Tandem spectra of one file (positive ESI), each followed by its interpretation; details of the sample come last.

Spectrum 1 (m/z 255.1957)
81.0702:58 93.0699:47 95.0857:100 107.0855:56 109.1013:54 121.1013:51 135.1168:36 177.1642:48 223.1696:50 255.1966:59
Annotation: Composition C15H27O3+; not identified further. Estimated probability 1.00. tR 10.3 min.
Peak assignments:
81.0702 C6H9+
93.0699 C7H9+
95.0857 C7H11+
107.0855 C8H11+
109.1013 C8H13+
121.1013 C9H13+
135.1168 C10H15+
177.1642 C13H21+ loss of C2H6O3
223.1696 C14H23O2+ loss of CH4O
255.1966 C15H27O3+ precursor

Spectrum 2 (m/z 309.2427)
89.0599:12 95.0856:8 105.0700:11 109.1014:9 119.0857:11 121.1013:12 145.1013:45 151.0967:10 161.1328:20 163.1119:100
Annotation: Composition C19H33O3+; not identified further. Estimated probability 0.99. tR 10.3 min.
Peak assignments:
95.0856 C7H11+
105.0700 C8H9+
109.1014 C8H13+
119.0857 C9H11+
121.1013 C9H13+
145.1013 C11H13+
161.1328 C12H17+
163.1119 C11H15O+

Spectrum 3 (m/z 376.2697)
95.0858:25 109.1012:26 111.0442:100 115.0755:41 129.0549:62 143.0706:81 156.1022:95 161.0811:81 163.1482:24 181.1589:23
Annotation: Composition C19H38NO6+; not identified further. Class: Fatty Acyls. Estimated probability 0.99. tR 10.3 min.
Peak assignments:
95.0858 C7H11+
109.1012 C8H13+
111.0442 C6H7O2+
115.0755 C6H11O2+
129.0549 C6H9O3+
143.0706 C7H11O3+
156.1022 C8H14NO2+
161.0811 C7H13O4+
163.1482 C12H19+
181.1589 C12H21O+

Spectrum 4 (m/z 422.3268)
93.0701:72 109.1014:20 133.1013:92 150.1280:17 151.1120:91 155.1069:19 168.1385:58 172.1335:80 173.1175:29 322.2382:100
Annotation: Tentative composition C25H44NO4+. Estimated probability 0.89. tR 10.3 min.
Peak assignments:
93.0701 C7H9+
109.1014 C8H13+
133.1013 C10H13+
150.1280 C10H16N+
151.1120 C10H15O+
155.1069 C9H15O2+
168.1385 C10H18NO+
172.1335 C9H18NO2+
173.1175 C9H17O3+
322.2382 C19H32NO3+

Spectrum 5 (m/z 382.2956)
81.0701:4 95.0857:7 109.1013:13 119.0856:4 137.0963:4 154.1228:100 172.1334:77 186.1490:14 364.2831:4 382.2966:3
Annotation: Composition C22H40NO4+; not identified further. Estimated probability 0.99. tR 10.3 min.
Peak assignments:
95.0857 C7H11+
109.1013 C8H13+
154.1228 C9H16NO+
172.1334 C9H18NO2+
186.1490 C10H20NO2+
382.2966 C22H40NO4+ precursor

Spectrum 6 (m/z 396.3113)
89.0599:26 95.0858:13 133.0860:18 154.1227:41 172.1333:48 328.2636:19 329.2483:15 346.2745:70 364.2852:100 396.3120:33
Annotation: Composition C23H42NO4+; not identified further. Estimated probability 0.99. tR 10.3 min.
Peak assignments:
95.0858 C7H11+
154.1227 C9H16NO+
172.1333 C9H18NO2+
328.2636 C22H34NO+ loss of CH8O3
329.2483 C22H33O2+ loss of CH9NO2
346.2745 C22H36NO2+ loss of CH6O2
364.2852 C22H38NO3+ loss of CH4O
396.3120 C23H42NO4+ precursor

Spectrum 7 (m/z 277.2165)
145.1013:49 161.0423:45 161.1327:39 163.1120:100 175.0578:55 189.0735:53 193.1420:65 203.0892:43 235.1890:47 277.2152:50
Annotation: Composition C18H29O2+; not identified further. Possibly formed in the source. Estimated probability 1.00. tR 10.3 min.
Peak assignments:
145.1013 C11H13+
161.1327 C12H17+
163.1120 C11H15O+
277.2152 C18H29O2+ precursor

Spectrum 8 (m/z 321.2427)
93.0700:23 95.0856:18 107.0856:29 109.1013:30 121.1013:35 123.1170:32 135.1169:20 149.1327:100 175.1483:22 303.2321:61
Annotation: Composition C20H33O3+; not identified further. Estimated probability 1.00. tR 10.3 min.
Peak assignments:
93.0700 C7H9+
95.0856 C7H11+
107.0856 C8H11+
109.1013 C8H13+
121.1013 C9H13+
123.1170 C9H15+
135.1169 C10H15+
149.1327 C11H17+
175.1483 C13H19+
303.2321 C20H31O2+ loss of H2O

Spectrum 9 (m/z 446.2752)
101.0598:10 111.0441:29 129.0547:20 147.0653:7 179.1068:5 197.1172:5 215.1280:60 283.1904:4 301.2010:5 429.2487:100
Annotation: Composition C22H40NO8+; not identified further. Estimated probability 1.00. tR 10.3 min.
Peak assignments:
101.0598 C5H9O2+
111.0441 C6H7O2+
129.0547 C6H9O3+
147.0653 C6H11O4+
179.1068 C11H15O2+
197.1172 C11H17O3+
215.1280 C11H19O4+
283.1904 C16H27O4+
301.2010 C16H29O5+
429.2487 C22H37O8+ loss of NH3

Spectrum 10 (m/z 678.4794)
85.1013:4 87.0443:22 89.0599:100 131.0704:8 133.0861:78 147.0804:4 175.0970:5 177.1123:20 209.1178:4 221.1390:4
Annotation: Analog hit: Nonoxynol-9 | CCCCCCCCCc1ccc(OCCOCCOCCOCCOCCOCCOCCOCCOCCO)cc1 | [M+NH4]+ | delta +44.0262 | +C2H4O. 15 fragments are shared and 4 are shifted. Ion C35H68NO11+, neutral C35H64O11. The link is tentative. tR 10.4 min.
Peak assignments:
85.1013 C6H13+
87.0443 C4H7O2+
89.0599 C4H9O2+
131.0704 C6H11O3+
133.0861 C6H13O3+
147.0804 C10H11O+
175.0970 C8H15O4+
177.1123 C8H17O4+
209.1178 C12H17O3+
221.1390 C10H21O5+

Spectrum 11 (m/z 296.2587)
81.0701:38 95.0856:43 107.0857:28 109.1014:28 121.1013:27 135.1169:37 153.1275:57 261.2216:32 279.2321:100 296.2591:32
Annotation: Composition C18H34NO2+; not identified further. Estimated probability 1.00. tR 10.4 min.
Peak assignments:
81.0701 C6H9+
95.0856 C7H11+
107.0857 C8H11+
109.1014 C8H13+
121.1013 C9H13+
135.1169 C10H15+
153.1275 C10H17O+
261.2216 C18H29O+ loss of H2O + NH3
279.2321 C18H31O2+ loss of NH3
296.2591 C18H34NO2+ precursor

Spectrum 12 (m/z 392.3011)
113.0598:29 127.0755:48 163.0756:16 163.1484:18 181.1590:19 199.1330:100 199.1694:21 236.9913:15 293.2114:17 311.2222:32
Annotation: C20H42NO6+; most likely C20H38O6 as [M+NH4]+. No structure assigned. Estimated probability 0.96. tR 10.4 min.
Peak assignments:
113.0598 C6H9O2+
127.0755 C7H11O2+
163.0756 C10H11O2+
163.1484 C12H19+
181.1590 C12H21O+
199.1330 C11H19O3+
199.1694 C12H23O2+
293.2114 C18H29O3+ loss of C2H13NO3
311.2222 C18H31O4+ loss of C2H11NO2

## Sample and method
Source given for the study: environmental samples
Acquired on: Q Exactive
This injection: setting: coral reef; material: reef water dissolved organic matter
Project: Moorea2021 Diel PearlJam Recharge
Keywords: Coral reefs, DOM
